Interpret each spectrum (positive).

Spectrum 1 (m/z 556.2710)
87.045 22
89.060 90 C4H9O2+
125.000 100 C2H6O4P+
133.086 51
169.026 45 C4H10O5P+
177.112 12
257.079 10 C8H18O7P+
421.104 23
539.247 91 C20H44O14P+ (NH3 lost)
540.250 30
ID: Likely formula C20H43O14P ([M+NH4]+, ion C20H47NO14P+). Class: Organic phosphoric acids and derivatives. Estimated probability 0.92. Eluted at 113 s.
Candidates for C20H43O14P [M+NH4]+, with the chance of each: O=P(O)(O)OCCOCCOCCOCCOCCOCCOCCOCCOCCOCCO (in silico), p=0.14 | O=P(O)(OCCOCCOCCOCCOCCO)OCCOCCOCCOCCOCCO (in silico), p=0.05 | something else, p=0.81

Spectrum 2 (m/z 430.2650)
87.045 100 C4H7O2+
88.048 5
89.060 18 C4H9O2+
133.086 13
177.112 4
413.238 4 C18H37O10+ (NH3 lost)
ID: Likely formula C18H36O10 ([M+NH4]+, ion C18H40NO10+). Estimated probability 1.00. Eluted at 146 s.
Candidates for C18H36O10 [M+NH4]+, with the chance of each: CC(=O)OCCOCCOCCOCCOCCOCCOCCOCCO (in silico), p=0.19 | OCCOCCOCCOC=COCCOCCOCCOCCOCCO, p=0.04 | something else, p=0.77

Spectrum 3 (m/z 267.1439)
87.045 11 C4H7O2+ (C7H16O5 lost)
89.060 100 C4H9O2+ (C7H14O5 lost)
90.064 5
110.072 5
133.086 52
134.089 4
151.097 5 C6H15O4+ (C5H8O3 lost)
177.112 5
207.006 7
239.149 19 C10H23O6+ (CO lost)
ID: Likely formula C11H22O7 ([M+H]+, ion C11H23O7+). Estimated probability 0.94. Eluted at 104 s.
Candidates for C11H22O7 [M+H]+, with the chance of each: O=COCCOCCOCCOCCOCCO (in silico), p=0.11 | something else, p=0.89

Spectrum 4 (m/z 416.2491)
87.045 8 C4H7O2+
89.060 100 C4H9O2+
117.055 5 C5H9O3+
133.086 74
134.089 5
177.112 23
205.107 9 C9H17O5+
371.227 26 C16H35O9+ (CH3NO lost)
372.230 6
399.222 10 C17H35O10+ (NH3 lost)
ID: Likely formula C17H34O10 ([M+NH4]+, ion C17H38NO10+). Estimated probability 0.92. Eluted at 139 s.
Candidates for C17H34O10 [M+NH4]+, with the chance of each: O=COCCOCCOCCOCCOCCOCCOCCOCCO (in silico), p=0.20 | something else, p=0.80

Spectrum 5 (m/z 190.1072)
116.966 7
118.086 6 C5H12NO2+ (C3H4O2 lost)
139.982 11
144.102 100 C7H14NO2+ (CH2O2 lost)
145.105 10
167.977 22
ID: Composition C8H16NO4+; not identified further. Class: Carboxylic acids and derivatives. Estimated probability 1.00. Eluted at 89 s.

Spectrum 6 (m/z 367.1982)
86.061 4
87.045 40
89.060 55 C4H9O2+
103.039 100 C4H7O3+
103.076 6 C5H11O2+
104.044 5
131.070 11 C6H11O3+
133.086 25
147.067 12
191.094 5
ID: Likely formula C16H30O9 ([M+H]+, ion C16H31O9+). Estimated probability 0.93. Eluted at 118 s.
Candidates for C16H30O9 [M+H]+, with the chance of each: O=C1COCCOCCOCCOCCOCCOCCOCCO1 (in silico), p=0.17 | something else, p=0.83

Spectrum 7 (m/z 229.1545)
84.045 21 C4H6NO+ (C7H15NO2 lost)
86.097 60 C5H12N+ (C6H9NO3 lost)
87.100 4
116.071 100 C5H10NO2+ (C6H11NO lost)
117.074 7
118.086 19 C5H12NO2+ (C6H9NO lost)
138.091 3
183.113 37 C9H15N2O2+ (C2H6O lost)
184.116 4
229.155 14 C11H21N2O3+ (precursor)
ID: Likely formula C11H20N2O3 ([M+H]+, ion C11H21N2O3+). Estimated probability 0.96. Eluted at 63 s.
Candidates for C11H20N2O3 [M+H]+, with the chance of each: Leucylproline, CC(C)CC(N)C(=O)N1CCCC1C(=O)O, p=0.07 | H-Ile-Pro-OH, CCC(C)C(N)C(=O)N1CCCC1C(=O)O, p=0.04 | something else, p=0.89

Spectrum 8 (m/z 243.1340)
84.045 49 C4H6NO+ (C7H13NO3 lost)
86.097 100 C5H12N+ (C6H7NO4 lost)
87.100 4
129.066 27 C5H9N2O2+ (C6H10O2 lost)
132.102 35 C6H14NO2+ (C5H5NO2 lost)
169.133 3 C9H17N2O+ (C2H2O3 lost)
197.128 68 C10H17N2O2+ (CH2O2 lost)
198.132 9
243.136 9 C11H19N2O4+ (precursor)
ID: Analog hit: Pyroglutamylvaline | CC(C)C(NC(=O)C1CCC(=O)N1)C(=O)O | [M+H]+ | delta +14.0157 | +CH2. Likely C11H18N2O4, observed as [M+H]+. Probably one more CH2 (methylated form or homolog); the site is not known. The scaffold is a hypothesis. Eluted at 106 s.

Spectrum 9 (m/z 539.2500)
87.045 10 C4H7O2+
89.060 97 C4H9O2+
125.000 100 C2H6O4P+
133.086 56
135.013 9
169.026 36 C4H10O5P+
177.112 13
213.056 9 C13H9O3+
419.225 21
539.253 28 C20H44O14P+ (precursor)
ID: Likely formula C20H43O14P ([M+H]+, ion C20H44O14P+). Class: Organic phosphoric acids and derivatives. Estimated probability 0.94. Eluted at 112 s.
Candidates for C20H43O14P [M+H]+, with the chance of each: O=P(O)(O)OCCOCCOCCOCCOCCOCCOCCOCCOCCOCCO (in silico), p=0.09 | O=P(O)(OCCOCCOCCOCCOCCO)OCCOCCOCCOCCOCCO (in silico), p=0.08 | something else, p=0.83

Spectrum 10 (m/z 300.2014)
87.045 7 C4H7O2+
89.060 100 C4H9O2+ (piece *CCOCCO)
90.064 5
103.039 5 C4H7O3+ (C8H23NO4 lost)
133.086 60
134.089 6
177.112 18
195.126 4
283.175 52 C12H27O7+ (NH3 lost)
284.178 8
ID: Hexaethylene glycol, OCCOCCOCCOCCOCCOCCO; C12H26O7, [M+NH4]+. No standard was run. Class: Organooxygen compounds. Estimated probability 0.93. Eluted at 69 s.
Candidates for C12H26O7 [M+NH4]+, with the chance of each: Hexaethylene glycol, OCCOCCOCCOCCOCCOCCO, p=0.93 | something else, p=0.07

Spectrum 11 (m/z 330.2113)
87.045 24 C4H7O2+
89.060 100 C4H9O2+
101.061 12
103.039 13 C4H7O3+
119.070 17 C5H11O3+
133.086 71
149.062 22
177.115 16
313.185 65 C13H29O8+ (NH3 lost)
314.195 12
ID: Likely formula C13H28O8 ([M+NH4]+, ion C13H32NO8+). Estimated probability 0.99. Eluted at 83 s.
Candidates for C13H28O8 [M+NH4]+, with the chance of each: OCCOCCOCCOCCOCCOCC(O)CO, p=0.37 | something else, p=0.63

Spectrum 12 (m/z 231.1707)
84.045 8 C4H6NO+ (C7H17NO2 lost)
84.960 8
85.029 6 C4H5O2+ (C7H18N2O lost)
86.097 100 C5H12N+ (C6H11NO3 lost)
87.101 7
118.087 9 C5H12NO2+ (C6H11NO lost)
132.102 8 C6H14NO2+ (C5H9NO lost)
184.117 11
199.058 6
231.171 12 C11H23N2O3+ (precursor)
ID: Likely formula C11H22N2O3 ([M+H]+, ion C11H23N2O3+). Estimated probability 0.96. Eluted at 49 s.

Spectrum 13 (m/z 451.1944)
89.060 81 C4H9O2+
98.985 8 H4O4P+
125.000 100 C2H6O4P+
133.086 43
169.026 36 C4H10O5P+
177.112 11
213.052 9 C6H14O6P+
257.078 9 C8H18O7P+ (C8H18O5 lost)
331.172 18
451.191 45 C16H36O12P+ (precursor)
ID: Likely formula C16H35O12P ([M+H]+, ion C16H36O12P+). Class: Organic phosphoric acids and derivatives. Estimated probability 0.92. Eluted at 99 s.
Candidates for C16H35O12P [M+H]+, with the chance of each: O=P(O)(O)OCCOCCOCCOCCOCCOCCOCCOCCO (in silico), p=0.10 | O=P(O)(OCCOCCOCCOCCO)OCCOCCOCCOCCO (in silico), p=0.06 | something else, p=0.84

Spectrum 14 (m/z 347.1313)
217.104 2
275.110 53 C10H20NaO7+ (C3H4O2 lost)
276.113 7
289.126 2 C11H22NaO7+ (C2H2O2 lost)
319.136 2
347.131 100 C13H24NaO9+ (precursor)
ID: Likely formula C13H24O9 ([M+Na]+, ion C13H24NaO9+). Class: Carboxylic acids and derivatives. Estimated probability 0.97. Eluted at 120 s.
Candidates for C13H24O9 [M+Na]+, with the chance of each: CC(OCCOCCOCCOCCOCC(=O)O)C(=O)O (in silico), p=0.06 | COC(=O)COCCOCCOCCOCCOCC(=O)O, p=0.04 | something else, p=0.90

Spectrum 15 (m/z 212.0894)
84.961 7
88.076 17 C4H10NO+ (C4H5NaO3 lost)
110.073 7
111.082 7
113.021 51 C3H6NaO3+ (C5H9NO lost)
123.081 5 C8H11O+ (H4NNaO3 lost)
153.050 9
189.045 4
201.924 4
212.089 100 C8H15NNaO4+ (precursor)
ID: Likely formula C8H15NO4 ([M+Na]+, ion C8H15NNaO4+). Another ion of the same compound would help confirm this. Estimated probability 0.90. Eluted at 93 s.

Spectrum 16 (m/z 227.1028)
84.046 43
86.097 20 C5H12N+ (C5H3NO4 lost)
87.045 12 C4H7O2+ (C6H8N2O2 lost)
103.039 20 C4H7O3+ (C6H8N2O lost)
116.071 100 C5H10NO2+ (C5H5NO2 lost)
160.097 25 C7H14NO3+ (C3HNO lost)
177.066 30 C9H9N2O2+ (CH6O2 lost)
181.097 15 C9H13N2O2+ (CH2O2 lost)
209.095 51
227.103 37 C10H15N2O4+ (precursor)
ID: Likely formula C10H14N2O4 ([M+H]+, ion C10H15N2O4+). Estimated probability 0.92. Eluted at 33 s.
Candidates for C10H14N2O4 [M+H]+, with the chance of each: PyroGlu-Pro, O=C1CCC(C(=O)N2CCCC2C(=O)O)N1, p=0.45 | something else, p=0.55

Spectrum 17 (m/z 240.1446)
89.060 95 C4H9O2+ (C5H13NO4 lost)
105.035 82
133.086 55
194.944 77
195.123 100 C8H19O5+ (CH3NO lost)
195.946 14
217.960 66
218.963 12
222.110 85
223.116 24 C9H19O6+ (NH3 lost)
ID: Likely formula C9H18O6 ([M+NH4]+, ion C9H22NO6+). Class: Carboxylic acids and derivatives. Estimated probability 0.97. Eluted at 76 s.
Candidates for C9H18O6 [M+NH4]+, with the chance of each: 2-[2-[2-(2-hydroxyethoxy)ethoxy]ethoxy]ethyl formate, O=COCCOCCOCCOCCO, p=0.50 | something else, p=0.50

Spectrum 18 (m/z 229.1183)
84.045 62 C4H6NO+ (piece *C1CCC(=O)N1)
86.097 20 C5H12N+ (C5H5NO4 lost)
116.071 23 C5H10NO2+ (C5H7NO2 lost)
118.086 57 C5H12NO2+ (C5H5NO2 lost)
119.090 4
138.091 7 C8H12NO+ (C2H5NO3 lost)
155.118 8 C8H15N2O+ (C2H2O3 lost)
183.113 100 C9H15N2O2+ (CH2O2 lost)
184.116 12
229.118 14 C10H17N2O4+ (precursor)
ID: [M+H]+ of Pyroglutamylvaline (C10H16N2O4); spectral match. CC(C)C(NC(=O)C1CCC(=O)N1)C(=O)O. Eluted at 58 s.

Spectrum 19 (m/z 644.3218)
87.045 14
89.060 71 C4H9O2+
125.000 100 C2H6O4P+
133.086 42
169.026 42 C4H10O5P+
177.112 11
213.056 8 C13H9O3+
257.078 8 C8H18O7P+
627.298 71 C24H52O16P+ (NH3 lost)
628.302 26
ID: Likely formula C24H51O16P ([M+NH4]+, ion C24H55NO16P+). Class: Organic phosphoric acids and derivatives. Estimated probability 0.94. Eluted at 129 s.
Candidates for C24H51O16P [M+NH4]+, with the chance of each: O=P(O)(O)OCCOCCOCCOCCOCCOCCOCCOCCOCCOCCOCCOCCO (in silico), p=0.06 | O=P(O)(OCCOCCOCCOCCOCCOCCO)OCCOCCOCCOCCOCCOCCO (in silico), p=0.04 | something else, p=0.90

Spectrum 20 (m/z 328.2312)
87.045 7 C4H7O2+
89.060 100 C4H9O2+
117.091 27 C6H13O2+
133.086 69
149.025 7
177.112 14
195.123 7 C8H19O5+ (C6H15NO2 lost)
239.149 14 C10H23O6+ (C4H11NO lost)
311.206 31 C14H31O7+ (NH3 lost)
312.210 6
ID: Likely formula C14H30O7 ([M+NH4]+, ion C14H34NO7+). Class: Organooxygen compounds. Estimated probability 0.90. Eluted at 134 s.
Candidates for C14H30O7 [M+NH4]+, with the chance of each: CCOCCOCCOCCOCCOCCOCCO, p=0.48 | CCC(O)COCCOCCOCCOCCOCCO, p=0.03 | something else, p=0.49

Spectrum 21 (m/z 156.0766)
95.061 6 C5H7N2+ (CH3NO2 lost)
97.008 11
106.992 17
110.071 100 C5H8N3+ histidine immonium
111.075 5
111.968 5
125.003 34
126.955 6
144.966 4
156.076 25 C6H10N3O2+ (precursor)
ID: histidine, NC(Cc1c[nH]cn1)C(=O)O; C6H9N3O2, [M+H]+. No standard was run. Class: Carboxylic acids and derivatives. Estimated probability 0.93. Eluted at 55 s.
Candidates for C6H9N3O2 [M+H]+, with the chance of each: histidine, NC(Cc1c[nH]cn1)C(=O)O, p=0.93 | something else, p=0.07

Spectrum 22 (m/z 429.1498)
287.151 3
331.173 9 C14H28NaO7+ (H3PO4 lost)
332.182 4
349.143 5
349.183 93 C14H30NaO8+ (HPO3 lost)
350.186 18
367.120 3
411.139 27 C14H29NaO10P+ (H2O lost)
412.141 6
429.149 100 C14H31NaO11P+ (precursor)
ID: Likely formula C14H31O11P ([M+Na]+, ion C14H31NaO11P+). Estimated probability 0.93. Eluted at 76 s.
Candidates for C14H31O11P [M+Na]+, with the chance of each: O=P(O)(O)OCCOCCOCCOCCOCCOCCOCCO (in silico), p=0.23 | something else, p=0.77

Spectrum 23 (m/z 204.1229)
86.097 85 C5H12N+ (C4H6O4 lost)
87.100 6
102.055 4
132.102 7 C6H14NO2+ (C3H4O2 lost)
158.117 100 C8H16NO2+ (CH2O2 lost)
159.121 11
ID: Composition C9H18NO4+; not identified further. Class: Carboxylic acids and derivatives. Estimated probability 1.00. Eluted at 131 s.

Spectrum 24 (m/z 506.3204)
87.045 27 C4H7O2+
89.060 100 C4H9O2+
101.061 14
103.039 7 C4H7O3+
119.070 8 C5H11O3+
133.086 81
177.112 23
437.236 13
438.239 22
489.290 19 C21H45O12+ (NH3 lost)
ID: Likely formula C21H44O12 ([M+NH4]+, ion C21H48NO12+). Estimated probability 0.96. Eluted at 127 s.
Candidates for C21H44O12 [M+NH4]+, with the chance of each: OCCOCCOCCOCCOCCOCC(O)COCCOCCOCCOCCO (in silico), p=0.06 | OCCOCCOCCOCCOCCOCCOCC(O)COCCOCCOCCO (in silico), p=0.06 | something else, p=0.88

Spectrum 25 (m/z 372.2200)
87.045 4
89.060 100 C4H9O2+
90.063 7
133.086 71
134.089 7
177.112 18
239.149 4 C10H23O6+ (C5H11NO3 lost)
327.201 32 C14H31O8+ (CH3NO lost)
328.204 6
355.196 9 C15H31O9+ (NH3 lost)
ID: Likely formula C15H30O9 ([M+NH4]+, ion C15H34NO9+). Class: Carboxylic acids and derivatives. Estimated probability 0.96. Eluted at 126 s.
Candidates for C15H30O9 [M+NH4]+, with the chance of each: O=C(O)CCOCCOCCOCCOCCOCCOCCO, p=0.43 | COC(=O)COCCOCCOCCOCCOCCOCCO, p=0.09 | something else, p=0.48

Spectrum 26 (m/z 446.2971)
87.045 14 C4H7O2+
89.060 89 C4H9O2+
103.076 100 C5H11O2+
104.079 6
133.086 64
134.089 6
147.101 41 C7H15O3+
177.112 20
429.269 21 C19H41O10+ (NH3 lost)
430.272 6
ID: Likely formula C19H40O10 ([M+NH4]+, ion C19H44NO10+). Class: Organooxygen compounds. Estimated probability 0.99. Eluted at 143 s.
Candidates for C19H40O10 [M+NH4]+, with the chance of each: nonaethylene glycol monomethyl ether, COCCOCCOCCOCCOCCOCCOCCOCCOCCO, p=0.50 | something else, p=0.50

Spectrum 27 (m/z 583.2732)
87.045 9 C4H7O2+
89.060 74 C4H9O2+
98.985 8 H4O4P+
125.000 100 C2H6O4P+
133.086 41
169.026 36 C4H10O5P+
177.112 9
213.053 7 C6H14O6P+
257.078 8 C8H18O7P+
463.251 13
ID: Likely formula C22H47O15P ([M+H]+, ion C22H48O15P+). Class: Organic phosphoric acids and derivatives. Estimated probability 0.94. Eluted at 123 s.
Candidates for C22H47O15P [M+H]+, with the chance of each: O=P(O)(O)OCCOCCOCCOCCOCCOCCOCCOCCOCCOCCOCCO (in silico), p=0.20 | something else, p=0.80

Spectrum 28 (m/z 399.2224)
87.045 9 C4H7O2+
89.060 100 C4H9O2+
90.063 5
117.055 3
133.086 57
134.089 4
177.112 12
371.227 4
ID: Likely formula C17H34O10 ([M+H]+, ion C17H35O10+). Estimated probability 0.96. Eluted at 137 s.
Candidates for C17H34O10 [M+H]+, with the chance of each: O=COCCOCCOCCOCCOCCOCCOCCOCCO (in silico), p=0.18 | O=C(O)CCOCCOCCOCCOCCOCCOCCOCCO, p=0.09 | something else, p=0.73

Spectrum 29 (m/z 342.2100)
87.045 100 C4H7O2+
88.048 5
89.060 20 C4H9O2+
103.039 3
103.076 4
133.086 10
177.112 3
325.185 6 C14H29O8+ (NH3 lost)
ID: Likely formula C14H28O8 ([M+NH4]+, ion C14H32NO8+). Estimated probability 0.99. Eluted at 128 s.
Candidates for C14H28O8 [M+NH4]+, with the chance of each: formylmethyl hexaethylene glycol, O=CCOCCOCCOCCOCCOCCOCCO, p=0.07 | 1,4,7,10,13,16-hexaoxacycloicosane-18,19-diol, OC1COCCOCCOCCOCCOCCOCC1O, p=0.04 | CC(=O)OCCOCCOCCOCCOCCOCCO (in silico), p=0.03 | something else, p=0.86

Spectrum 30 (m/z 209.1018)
87.045 75 C4H7O2+ (C4H10O4 lost)
89.060 31 C4H9O2+ (C4H8O4 lost)
94.066 21
103.039 100 C4H7O3+ (C4H10O3 lost)
103.076 16 C5H11O2+ (C3H6O4 lost)
121.040 22
163.097 35 C7H15O4+ (CH2O2 lost)
191.081 73
192.065 14
203.938 22
ID: Composition C8H17O6+; not identified further. Estimated probability 0.99. Eluted at 31 s.

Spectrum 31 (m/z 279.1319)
86.061 12
87.045 13
116.071 80 C5H10NO2+ (C9H9NO2 lost)
136.076 100 C8H10NO+ (C6H9NO3 lost)
149.023 21 C8H5O3+ (C6H14N2O lost)
182.081 13
233.070 15
236.153 11
251.080 10
260.118 14
ID: Level 3: C14H18N2O4 | [M+H]+ | tyrosyl-proline or isomer | c1cc(CC(N)C(=O)N2CCCC2C(=O)O)ccc1O. Eluted at 39 s.

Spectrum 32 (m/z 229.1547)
84.045 35 C4H6NO+ (C7H15NO2 lost)
86.097 100 C5H12N+ (C6H9NO3 lost)
116.071 60 C5H10NO2+ (C6H11NO lost)
117.074 4
118.086 32 C5H12NO2+ (C6H9NO lost)
155.118 4 C8H15N2O+ (C3H6O2 lost)
183.113 52 C9H15N2O2+ (C2H6O lost)
184.117 6
199.058 4
229.155 25 C11H21N2O3+ (precursor)
ID: Likely formula C11H20N2O3 ([M+H]+, ion C11H21N2O3+). Estimated probability 0.94. Eluted at 42 s.
Candidates for C11H20N2O3 [M+H]+, with the chance of each: Leucylproline, CC(C)CC(N)C(=O)N1CCCC1C(=O)O, p=0.07 | H-Ile-Pro-OH, CCC(C)C(N)C(=O)N1CCCC1C(=O)O, p=0.04 | something else, p=0.89

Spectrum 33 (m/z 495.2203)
87.045 8 C4H7O2+
89.060 81 C4H9O2+
125.000 100 C2H6O4P+
133.086 43
169.026 38 C4H10O5P+
177.112 10
213.056 8 C13H9O3+
257.078 9 C8H18O7P+
375.198 20
495.227 36
ID: Likely formula C18H39O13P ([M+H]+, ion C18H40O13P+). Class: Organic phosphoric acids and derivatives. Estimated probability 0.97. Eluted at 107 s.
Candidates for C18H39O13P [M+H]+, with the chance of each: O=P(O)(O)OCCOCCOCCOCCOCCOCCOCCOCCOCCO (in silico), p=0.19 | tris[2-[2-(2-hydroxyethoxy)ethoxy]ethyl] phosphate, O=P(OCCOCCOCCO)(OCCOCCOCCO)OCCOCCOCCO, p=0.05 | something else, p=0.76

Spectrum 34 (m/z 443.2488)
87.045 15 C4H7O2+
89.060 100 C4H9O2+
90.063 5
103.039 5 C4H7O3+
117.055 3
131.070 4
133.086 57
134.089 5
177.112 12
205.107 4
ID: Likely formula C19H38O11 ([M+H]+, ion C19H39O11+). Class: Carboxylic acids and derivatives. Estimated probability 0.98. Eluted at 144 s.
Candidates for C19H38O11 [M+H]+, with the chance of each: O=C(O)CCOCCOCCOCCOCCOCCOCCOCCOCCO, p=0.17 | O=COCCOCCOCCOCCOCCOCCOCCOCCOCCO (in silico), p=0.14 | COC(=O)COCCOCCOCCOCCOCCOCCOCCOCCO, p=0.03 | something else, p=0.66

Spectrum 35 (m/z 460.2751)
87.045 6 C4H7O2+
89.060 100 C4H9O2+
90.063 5
133.086 74
134.089 6
177.112 23
205.107 10 C9H17O5+
221.138 5 C10H21O5+
415.253 16 C18H39O10+ (CH3NO lost)
443.248 7 C19H39O11+ (NH3 lost)
ID: Likely formula C19H38O11 ([M+NH4]+, ion C19H42NO11+). Class: Carboxylic acids and derivatives. Estimated probability 0.94. Eluted at 144 s.
Candidates for C19H38O11 [M+NH4]+, with the chance of each: O=COCCOCCOCCOCCOCCOCCOCCOCCOCCO (in silico), p=0.18 | O=C(O)CCOCCOCCOCCOCCOCCOCCOCCOCCO, p=0.12 | something else, p=0.70

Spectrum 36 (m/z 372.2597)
87.045 16 C4H7O2+
89.060 100 C4H9O2+
90.063 5
131.070 7 C6H11O3+
133.086 59
134.089 5
175.096 4
177.112 23
283.175 18 C12H27O7+ (C4H11NO lost)
355.232 13 C16H35O8+ (NH3 lost)
ID: Likely formula C16H34O8 ([M+NH4]+, ion C16H38NO8+). Class: Organooxygen compounds. Estimated probability 0.96. Eluted at 140 s.
Candidates for C16H34O8 [M+NH4]+, with the chance of each: CCOCCOCCOCCOCCOCCOCCOCCO, p=0.30 | something else, p=0.70

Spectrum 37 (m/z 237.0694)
95.086 4 C7H11+ (C4H2N2O2S lost)
101.071 100 C4H9N2O+ (C7H4OS lost)
102.074 5
137.005 48 C7H5OS+ (C4H8N2O lost)
138.009 5
163.021 12 C9H7OS+ (C2H6N2O lost)
164.016 51 C8H6NOS+ (C3H7NO lost)
165.020 6
237.069 11 C11H13N2O2S+ (precursor)
ID: Likely formula C11H12N2O2S ([M+H]+, ion C11H13N2O2S+). Estimated probability 0.78. Eluted at 138 s.

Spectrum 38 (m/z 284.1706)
89.060 100 C4H9O2+ (C7H17NO5 lost)
90.064 6
133.086 76
134.089 7
151.096 7 C6H15O4+ (C5H11NO3 lost)
177.112 12
197.128 8
239.149 86 C10H23O6+ (CH3NO lost)
240.152 12
267.144 16 C11H23O7+ (NH3 lost)
ID: Likely formula C11H22O7 ([M+NH4]+, ion C11H26NO7+). Estimated probability 0.98. Eluted at 105 s.
Candidates for C11H22O7 [M+NH4]+, with the chance of each: O=COCCOCCOCCOCCOCCO (in silico), p=0.18 | something else, p=0.82

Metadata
Species: Homo sapiens
MS platform: Q Exactive
Preparation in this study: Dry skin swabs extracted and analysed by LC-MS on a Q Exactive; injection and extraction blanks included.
Study design: Skin swabs from the left hip of two human corpses were collected at multiple time points during a forensic decomposition study. The design follows days since placement and the transition before and after body rupture.
Material: skin swab, left hip (dry swab)
Time: 0 days since placement
Clinical group: pre rupture
Dataset: Swabs from Forensics Body Decomposition Project
Accession: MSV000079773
